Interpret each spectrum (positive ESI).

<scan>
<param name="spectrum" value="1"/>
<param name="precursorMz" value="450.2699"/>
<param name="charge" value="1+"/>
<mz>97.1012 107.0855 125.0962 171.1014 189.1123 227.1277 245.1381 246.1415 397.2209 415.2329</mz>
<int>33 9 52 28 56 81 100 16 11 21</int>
<assignment>"C7H13+" "C8H11+" "C8H13O+" "C9H15O3+" "C9H17O4+" "C12H19O4+" "C12H21O5+" "" "" "C21H35O8+ loss of H2O + NH3"</assignment>
</scan>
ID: Tentative composition C21H40NO9+. RT 4.0 min.

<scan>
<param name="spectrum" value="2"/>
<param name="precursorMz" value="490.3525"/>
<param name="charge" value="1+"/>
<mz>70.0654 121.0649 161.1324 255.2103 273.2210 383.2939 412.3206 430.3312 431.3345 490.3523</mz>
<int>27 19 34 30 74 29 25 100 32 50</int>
<assignment>"C4H8N+" "C8H9O+" "C12H17+" "C19H27+" "C19H29O+" "C26H39O2+" "C27H42NO2+ loss of C2H6O3" "C27H44NO3+ loss of C2H4O2" "" "precursor"</assignment>
</scan>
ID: Composition C29H48NO5+; not identified further. RT 3.7 min.

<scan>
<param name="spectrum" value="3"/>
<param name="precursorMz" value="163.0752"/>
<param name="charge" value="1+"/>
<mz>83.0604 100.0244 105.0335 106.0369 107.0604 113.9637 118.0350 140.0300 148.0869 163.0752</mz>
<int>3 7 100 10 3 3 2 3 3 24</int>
<assignment>"" "" "C7H5O+ loss of C3H6O" "" "" "" "" "" "" "precursor"</assignment>
</scan>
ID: Composition C10H11O2+; not identified further. RT 5.4 min.
Ranked candidates: 41% Benzoylacetone, CC(=O)CC(=O)c1ccccc1 as [M+H]+ | 6% Allyl benzoate, C=CCOC(=O)c1ccccc1 as [M+H]+ | 3% 3-hydroxypropyl benzoate, O=C(OCCCO)c1ccccc1 as [M+H-H2O]+ | 50% other

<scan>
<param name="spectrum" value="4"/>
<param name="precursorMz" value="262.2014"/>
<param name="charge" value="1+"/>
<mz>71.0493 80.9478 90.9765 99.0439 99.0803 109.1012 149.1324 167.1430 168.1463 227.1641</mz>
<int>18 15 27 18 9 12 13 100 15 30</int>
<assignment>"C4H7O+" "" "" "C5H7O2+" "C6H11O+" "C8H13+" "C11H17+" "C11H19O+ loss of C2H9NO3" "" "C13H23O3+ loss of H2O + NH3"</assignment>
</scan>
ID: Likely formula C13H24O4 ([M+NH4]+, ion C13H28NO4+). RT 4.0 min.

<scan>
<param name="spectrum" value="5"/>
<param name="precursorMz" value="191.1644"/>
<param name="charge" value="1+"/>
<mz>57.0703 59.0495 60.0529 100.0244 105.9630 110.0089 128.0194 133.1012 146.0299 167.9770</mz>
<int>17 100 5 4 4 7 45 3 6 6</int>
<assignment>"C4H9+" "C3H7O+" "" "" "" "" "" "" "" ""</assignment>
</scan>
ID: Likely formula C10H22O3 ([M+H]+, ion C10H23O3+). RT 3.7 min.
Ranked candidates for C10H22O3 [M+H]+: 27% 1-(1-butoxypropan-2-yloxy)propan-2-ol, CCCCOCC(C)OCC(C)O | 5% 2-(2-butoxypropoxy)propan-1-ol, CCCCOC(C)COC(C)CO | 3% 3-(3-butoxypropoxy)propan-1-ol, CCCCOCCCOCCCO (in silico) | 3% 1-(2-butoxypropoxy)propan-2-ol, CCCCOC(C)COCC(C)O | 62% other

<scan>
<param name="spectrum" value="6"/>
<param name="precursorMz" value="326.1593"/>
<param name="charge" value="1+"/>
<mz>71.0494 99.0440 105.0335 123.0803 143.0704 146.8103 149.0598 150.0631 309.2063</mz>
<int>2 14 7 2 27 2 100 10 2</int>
<assignment>"" "C5H7O2+" "C7H5O+" "" "C7H11O3+" "" "C9H9O2+" "" ""</assignment>
</scan>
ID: Likely formula C16H20O6 ([M+NH4]+, ion C16H24NO6+). RT 4.1 min.
Ranked candidates for C16H20O6 [M+NH4]+: 20% CC(=O)CCC(=O)OCCOCCOC(=O)c1ccccc1 (in silico) | 80% other

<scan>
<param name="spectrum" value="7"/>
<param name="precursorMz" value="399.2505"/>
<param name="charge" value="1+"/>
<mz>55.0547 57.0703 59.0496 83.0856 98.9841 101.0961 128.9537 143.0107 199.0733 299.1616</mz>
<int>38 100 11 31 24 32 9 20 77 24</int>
<assignment>"C4H7+" "C4H9+" "C3H7O+" "C6H11+" "H4O4P+" "C6H13O+" "" "C2H8O5P+" "C6H16O5P+" "C12H28O6P+"</assignment>
</scan>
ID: C18H39O7P, seen as [M+H]+; assigned to Tri(butoxyethyl)phosphate, CCCCOCCOP(=O)(OCCOCCCC)OCCOCCCC. Likely class: Organic phosphoric acids and derivatives. RT 5.6 min.
Ranked candidates for C18H39O7P [M+H]+: 95% Tri(butoxyethyl)phosphate, CCCCOCCOP(=O)(OCCOCCCC)OCCOCCCC | 5% other

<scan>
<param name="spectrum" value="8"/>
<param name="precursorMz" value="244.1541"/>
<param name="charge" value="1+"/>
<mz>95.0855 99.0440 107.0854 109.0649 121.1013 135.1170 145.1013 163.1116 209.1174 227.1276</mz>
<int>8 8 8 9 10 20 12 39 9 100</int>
<assignment>"C7H11+" "C5H7O2+" "C8H11+" "C7H9O+" "C9H13+" "C10H15+" "C11H13+ loss of CH9NO4" "C11H15O+ loss of CH7NO3" "C12H17O3+ loss of H2O + NH3" "C12H19O4+ loss of NH3"</assignment>
</scan>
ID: Composition C12H22NO4+; not identified further. RT 3.5 min.

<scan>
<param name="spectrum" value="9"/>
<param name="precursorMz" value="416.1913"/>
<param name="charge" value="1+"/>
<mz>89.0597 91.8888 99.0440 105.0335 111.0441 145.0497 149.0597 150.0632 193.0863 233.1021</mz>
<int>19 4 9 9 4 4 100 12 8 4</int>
<assignment>"C4H9O2+" "" "C5H7O2+" "C7H5O+" "C6H7O2+" "C6H9O4+" "C9H9O2+" "" "C11H13O3+" ""</assignment>
</scan>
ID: Likely formula C19H26O9 ([M+NH4]+, ion C19H30NO9+). RT 3.8 min.
Ranked candidates for C19H26O9 [M+NH4]+: 21% O=C(CCC(=O)OCCOCCOC(=O)c1ccccc1)OCCOCCO (in silico) | 79% other

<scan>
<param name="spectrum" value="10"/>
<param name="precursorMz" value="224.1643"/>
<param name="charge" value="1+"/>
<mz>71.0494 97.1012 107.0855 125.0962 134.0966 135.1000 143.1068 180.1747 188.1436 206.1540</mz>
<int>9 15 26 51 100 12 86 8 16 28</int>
<assignment>"C4H7O+" "C7H13+" "C8H11+" "C8H13O+ loss of C5H9NO" "C9H12N+ loss of C4H10O2" "" "C8H15O2+ loss of C5H7N" "C12H22N+ loss of CO2" "C13H18N+ loss of 2 H2O" "C13H20NO+ loss of H2O"</assignment>
</scan>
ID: Composition C13H22NO2+; not identified further. RT 3.8 min.

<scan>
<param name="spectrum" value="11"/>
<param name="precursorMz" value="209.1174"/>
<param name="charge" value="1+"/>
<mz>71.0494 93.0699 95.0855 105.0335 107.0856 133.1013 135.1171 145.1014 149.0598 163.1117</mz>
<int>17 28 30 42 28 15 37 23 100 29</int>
<assignment>"C4H7O+" "C7H9+" "C7H11+" "C7H5O+" "C8H11+" "C10H13+ loss of C2H4O3" "C10H15+ loss of C2H2O3" "C11H13+ loss of CH2O2 + H2O" "C9H9O2+ loss of C3H8O" "C11H15O+ loss of CH2O2"</assignment>
</scan>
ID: Composition C12H17O3+; not identified further. RT 3.5 min.

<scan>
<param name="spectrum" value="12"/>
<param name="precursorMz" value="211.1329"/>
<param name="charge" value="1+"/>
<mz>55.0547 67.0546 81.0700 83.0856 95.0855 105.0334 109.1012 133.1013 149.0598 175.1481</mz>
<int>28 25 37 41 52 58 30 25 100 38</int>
<assignment>"C4H7+" "C5H7+" "C6H9+" "C6H11+" "C7H11+" "C7H5O+" "C8H13+" "C10H13+ loss of C2H6O3" "C9H9O2+ loss of C3H10O" ""</assignment>
</scan>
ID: Composition C12H19O3+; not identified further. RT 4.1 min.

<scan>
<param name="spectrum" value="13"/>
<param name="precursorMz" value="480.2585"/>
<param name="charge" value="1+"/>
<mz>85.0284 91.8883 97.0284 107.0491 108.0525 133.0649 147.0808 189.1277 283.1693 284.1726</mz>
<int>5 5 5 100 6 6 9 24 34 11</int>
<assignment>"C4H5O2+" "" "C5H5O2+" "C7H7O+" "" "C9H9O+" "C10H11O+" "C13H17O+" "C19H23O2+" ""</assignment>
</scan>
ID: Level 2: 2-[1,7-bis(4-hydroxyphenyl)heptan-3-yloxy]-6-(hydroxymethyl)oxane-3,4,5-triol | C25H34O8 | [M+NH4]+ | OCC1OC(OC(CCCCc2ccc(O)cc2)CCc2ccc(O)cc2)C(O)C(O)C1O Stereochemistry is not determined. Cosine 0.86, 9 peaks. RT 3.5 min.

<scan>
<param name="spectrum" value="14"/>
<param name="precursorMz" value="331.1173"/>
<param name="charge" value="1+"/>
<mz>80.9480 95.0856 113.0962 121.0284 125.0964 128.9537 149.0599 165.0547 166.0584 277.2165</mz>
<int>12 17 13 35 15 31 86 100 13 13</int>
<assignment>"" "C7H11+" "C7H13O+" "C7H5O2+" "C8H13O+" "" "C9H9O2+" "C9H9O3+" "" ""</assignment>
</scan>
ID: Likely formula C18H18O6 ([M+H]+, ion C18H19O6+). RT 4.3 min.
Ranked candidates for C18H18O6 [M+H]+: 15% O=C(OCCOCCOC(=O)c1ccc(O)cc1)c1ccccc1 (in silico) | 3% O=C(OCCOCCOC(=O)c1ccccc1O)c1ccccc1 (in silico) | 82% other

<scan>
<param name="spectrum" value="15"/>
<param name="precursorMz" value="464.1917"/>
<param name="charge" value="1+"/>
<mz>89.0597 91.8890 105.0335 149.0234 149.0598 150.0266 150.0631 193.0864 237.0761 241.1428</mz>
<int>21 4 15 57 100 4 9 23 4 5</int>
<assignment>"C4H9O2+" "" "C7H5O+" "C8H5O3+" "C9H9O2+" "" "" "C11H13O3+" "C12H13O5+" "C13H21O4+"</assignment>
</scan>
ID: Likely formula C23H26O9 ([M+NH4]+, ion C23H30NO9+). RT 4.3 min.
Ranked candidates for C23H26O9 [M+NH4]+: 23% O=C(OCCOCCOC(=O)c1ccccc1C(=O)OCCOCCO)c1ccccc1 (in silico) | 77% other

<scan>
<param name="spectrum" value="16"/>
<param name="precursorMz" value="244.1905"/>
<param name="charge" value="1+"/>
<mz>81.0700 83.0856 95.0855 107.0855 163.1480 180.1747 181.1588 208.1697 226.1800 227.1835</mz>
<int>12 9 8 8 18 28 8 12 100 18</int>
<assignment>"C6H9+" "C6H11+" "C7H11+" "C8H11+" "C12H19+ loss of CH7NO3" "C12H22N+ loss of CH2O2 + H2O" "C12H21O+ loss of CH5NO2" "C13H22NO+ loss of 2 H2O" "C13H24NO2+ loss of H2O" ""</assignment>
</scan>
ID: Likely formula C13H25NO3 ([M+H]+, ion C13H26NO3+). RT 3.8 min.
Ranked candidates for C13H25NO3 [M+H]+: 21% 13-amino-13-oxotridecanoic acid, NC(=O)CCCCCCCCCCCC(=O)O (in silico) | 79% other

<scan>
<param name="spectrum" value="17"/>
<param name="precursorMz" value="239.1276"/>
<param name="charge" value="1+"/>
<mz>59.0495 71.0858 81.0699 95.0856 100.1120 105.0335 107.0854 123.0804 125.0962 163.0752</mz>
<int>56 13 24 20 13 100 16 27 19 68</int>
<assignment>"C3H7O+" "C5H11+" "C6H9+" "C7H11+" "" "C7H5O+" "C8H11+" "C8H11O+" "C8H13O+" "C10H11O2+ loss of C3H8O2"</assignment>
</scan>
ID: Likely formula C13H18O4 ([M+H]+, ion C13H19O4+). Likely class: Benzene and substituted derivatives. RT 4.3 min.

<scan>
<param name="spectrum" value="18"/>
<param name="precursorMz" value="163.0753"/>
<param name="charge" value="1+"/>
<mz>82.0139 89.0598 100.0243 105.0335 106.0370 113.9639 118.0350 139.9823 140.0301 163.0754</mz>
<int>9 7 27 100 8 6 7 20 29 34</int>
<assignment>"" "" "" "C7H5O+ loss of C3H6O" "" "" "" "" "" "precursor"</assignment>
</scan>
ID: Composition C10H11O2+; not identified further. RT 4.2 min.
Ranked candidates for C10H10O2 [M+H]+: 30% Allyl benzoate, C=CCOC(=O)c1ccccc1 | 4% Benzoylacetone, CC(=O)CC(=O)c1ccccc1 | 66% other

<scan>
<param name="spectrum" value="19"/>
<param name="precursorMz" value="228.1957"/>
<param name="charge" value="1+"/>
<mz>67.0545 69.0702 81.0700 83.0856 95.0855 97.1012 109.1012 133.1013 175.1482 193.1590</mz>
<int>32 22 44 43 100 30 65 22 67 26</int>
<assignment>"C5H7+" "C5H9+" "C6H9+" "C6H11+" "C7H11+" "C7H13+" "C8H13+" "C10H13+ loss of C3H13NO2" "C13H19+ loss of 2 H2O + NH3" "C13H21O+ loss of H2O + NH3"</assignment>
</scan>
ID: Composition C13H26NO2+; not identified further. RT 4.2 min.

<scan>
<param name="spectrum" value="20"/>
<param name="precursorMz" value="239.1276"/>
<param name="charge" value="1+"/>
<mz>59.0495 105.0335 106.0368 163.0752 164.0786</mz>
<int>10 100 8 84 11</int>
<assignment>"C3H7O+" "C7H5O+" "" "C10H11O2+ loss of C3H8O2" ""</assignment>
</scan>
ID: Likely formula C13H18O4 ([M+H]+, ion C13H19O4+). RT 3.8 min.
Ranked candidates for C13H18O4 [M+H]+: 14% 2-[2-(2-methoxyethoxy)ethoxy]-1-phenylethanone, COCCOCCOCC(=O)c1ccccc1 | 9% 1-(2-hydroxypropoxy)propan-2-yl benzoate, CC(O)COCC(C)OC(=O)c1ccccc1 | 77% other

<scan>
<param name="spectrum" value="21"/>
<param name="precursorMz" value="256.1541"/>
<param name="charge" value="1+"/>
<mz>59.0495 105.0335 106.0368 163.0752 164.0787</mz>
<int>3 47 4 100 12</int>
<assignment>"" "C7H5O+" "" "C10H11O2+ loss of C3H11NO2" ""</assignment>
</scan>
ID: Composition C13H22NO4+; not identified further. Likely class: Benzene and substituted derivatives. RT 3.8 min.

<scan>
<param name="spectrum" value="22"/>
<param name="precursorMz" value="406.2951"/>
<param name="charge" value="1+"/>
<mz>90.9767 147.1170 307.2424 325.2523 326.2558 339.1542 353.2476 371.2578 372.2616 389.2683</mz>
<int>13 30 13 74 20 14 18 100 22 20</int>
<assignment>"" "C11H15+" "C23H31+ loss of CH9NO4" "C23H33O+ loss of CH7NO3" "" "" "C24H33O2+ loss of 2 H2O + NH3" "C24H35O3+ loss of H2O + NH3" "" "C24H37O4+ loss of NH3"</assignment>
</scan>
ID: Likely formula C24H36O4 ([M+NH4]+, ion C24H40NO4+). Likely class: Steroids and steroid derivatives. RT 4.8 min.
Ranked candidates for C24H36O4 [M+NH4]+: 45% 3,12-Diketocholanic acid, CC(CCC(=O)O)C1CCC2C3CCC4CC(=O)CCC4(C)C3CC(=O)C12C | 7% 3,7-Diketocholanic acid, CC(CCC(=O)O)C1CCC2C3C(=O)CC4CC(=O)CCC4(C)C3CCC12C | 48% other

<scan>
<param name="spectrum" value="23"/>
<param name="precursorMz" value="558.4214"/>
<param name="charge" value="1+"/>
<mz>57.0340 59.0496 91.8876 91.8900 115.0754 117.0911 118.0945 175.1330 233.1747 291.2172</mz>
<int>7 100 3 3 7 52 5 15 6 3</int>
<assignment>"C3H5O+" "C3H7O+" "" "" "C6H11O2+" "C6H13O2+" "" "C9H19O3+" "C12H25O4+" ""</assignment>
</scan>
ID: C27H56O10, seen as [M+NH4]+; assigned to PPG (9), CC(O)COC(C)COC(C)COC(C)COC(C)COC(C)COC(C)COC(C)COC(C)CO. Likely class: Organooxygen compounds. RT 4.2 min.
Ranked candidates for C27H56O10 [M+NH4]+: 96% PPG (9), CC(O)COC(C)COC(C)COC(C)COC(C)COC(C)COC(C)COC(C)COC(C)CO | 4% other

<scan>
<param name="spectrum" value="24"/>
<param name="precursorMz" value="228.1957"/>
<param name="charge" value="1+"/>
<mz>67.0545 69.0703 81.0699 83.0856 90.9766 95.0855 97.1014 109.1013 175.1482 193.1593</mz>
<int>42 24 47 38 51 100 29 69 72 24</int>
<assignment>"C5H7+" "C5H9+" "C6H9+" "C6H11+" "" "C7H11+" "C7H13+" "C8H13+" "C13H19+ loss of 2 H2O + NH3" "C13H21O+ loss of H2O + NH3"</assignment>
</scan>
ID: Composition C13H26NO2+; not identified further. RT 4.7 min.

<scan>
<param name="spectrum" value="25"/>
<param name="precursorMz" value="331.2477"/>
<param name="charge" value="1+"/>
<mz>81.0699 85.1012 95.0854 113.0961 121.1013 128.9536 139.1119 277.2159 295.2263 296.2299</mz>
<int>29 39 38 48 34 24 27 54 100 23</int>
<assignment>"C6H9+" "C6H13+" "C7H11+" "C7H13O+" "C9H13+" "" "C9H15O+" "C18H29O2+ loss of 3 H2O" "C18H31O3+ loss of 2 H2O" ""</assignment>
</scan>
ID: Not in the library, but it fragments like FA 18:1;O2 offset by +15.9949 = +O. 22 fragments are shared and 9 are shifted. Formula C18H34O5, [M+H]+. The formula is firmer than the structure. RT 4.5 min.

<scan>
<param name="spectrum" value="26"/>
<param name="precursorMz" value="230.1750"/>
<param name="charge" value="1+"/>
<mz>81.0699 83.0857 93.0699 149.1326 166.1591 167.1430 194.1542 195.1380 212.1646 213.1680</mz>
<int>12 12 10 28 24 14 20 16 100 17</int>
<assignment>"C6H9+" "C6H11+" "C7H9+" "C11H17+ loss of CH7NO3" "C11H20N+ loss of CH2O2 + H2O" "C11H19O+ loss of CH5NO2" "C12H20NO+ loss of 2 H2O" "C12H19O2+ loss of H2O + NH3" "C12H22NO2+ loss of H2O" ""</assignment>
</scan>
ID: Likely formula C12H23NO3 ([M+H]+, ion C12H24NO3+). Likely class: Fatty Acyls. RT 3.5 min.
Ranked candidates for C12H23NO3 [M+H]+: 21% 12-amino-12-oxododecanoic acid, NC(=O)CCCCCCCCCCC(=O)O (in silico) | 79% other

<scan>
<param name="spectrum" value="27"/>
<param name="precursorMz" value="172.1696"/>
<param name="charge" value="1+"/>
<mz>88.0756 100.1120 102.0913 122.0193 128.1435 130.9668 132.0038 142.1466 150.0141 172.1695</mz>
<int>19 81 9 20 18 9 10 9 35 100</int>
<assignment>"C4H10NO+ loss of C6H12" "C6H14N+ loss of C4H8O" "C5H12NO+ loss of C5H10" "" "C8H18N+ loss of C2H4O" "" "" "" "" "precursor"</assignment>
</scan>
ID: Likely formula C10H21NO ([M+H]+, ion C10H22NO+). RT 4.4 min.
Ranked candidates for C10H21NO [M+H]+: 8% N,N-Dimethyloctanamide, CCCCCCCC(=O)N(C)C | 5% N-pentylpentanamide, CCCCCNC(=O)CCCC | 5% Decanamide, CCCCCCCCCC(N)=O | 82% other

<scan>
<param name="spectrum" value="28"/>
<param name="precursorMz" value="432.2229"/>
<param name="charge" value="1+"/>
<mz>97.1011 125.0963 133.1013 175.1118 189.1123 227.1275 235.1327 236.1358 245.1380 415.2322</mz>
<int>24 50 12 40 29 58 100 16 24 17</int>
<assignment>"C7H13+" "C8H13O+" "C10H13+" "C12H15O+" "C9H17O4+" "C12H19O4+" "C14H19O3+" "" "C12H21O5+" ""</assignment>
</scan>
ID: Likely formula C20H30O9 ([M+NH4]+, ion C20H34NO9+). RT 4.0 min.

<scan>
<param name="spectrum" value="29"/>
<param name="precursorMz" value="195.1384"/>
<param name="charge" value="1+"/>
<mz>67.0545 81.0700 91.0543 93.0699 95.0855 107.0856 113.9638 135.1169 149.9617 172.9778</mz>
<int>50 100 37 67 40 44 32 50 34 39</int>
<assignment>"C5H7+" "C6H9+" "C7H7+" "C7H9+" "C7H11+" "C8H11+ loss of C4H8O2" "" "C10H15+ loss of C2H4O2" "" ""</assignment>
</scan>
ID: Composition C12H19O2+; not identified further. RT 3.9 min.

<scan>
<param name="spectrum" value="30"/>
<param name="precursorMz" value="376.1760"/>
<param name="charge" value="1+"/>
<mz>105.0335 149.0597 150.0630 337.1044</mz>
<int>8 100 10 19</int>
<assignment>"C7H5O+ benzoyl" "C9H9O2+" "" ""</assignment>
</scan>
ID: C20H22O6, seen as [M+NH4]+; assigned to Triethylene glycol dibenzoate, O=C(OCCOCCOCCOC(=O)c1ccccc1)c1ccccc1. RT 5.0 min.
Ranked candidates for C20H22O6 [M+NH4]+: 90% Triethylene glycol dibenzoate, O=C(OCCOCCOCCOC(=O)c1ccccc1)c1ccccc1 | 10% other

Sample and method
Sample origin: Homo sapiens
MS platform: Q Exactive
Study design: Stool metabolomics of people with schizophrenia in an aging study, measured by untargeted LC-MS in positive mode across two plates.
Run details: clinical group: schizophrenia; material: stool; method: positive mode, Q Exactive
Data set: Schizophrenia and aging study
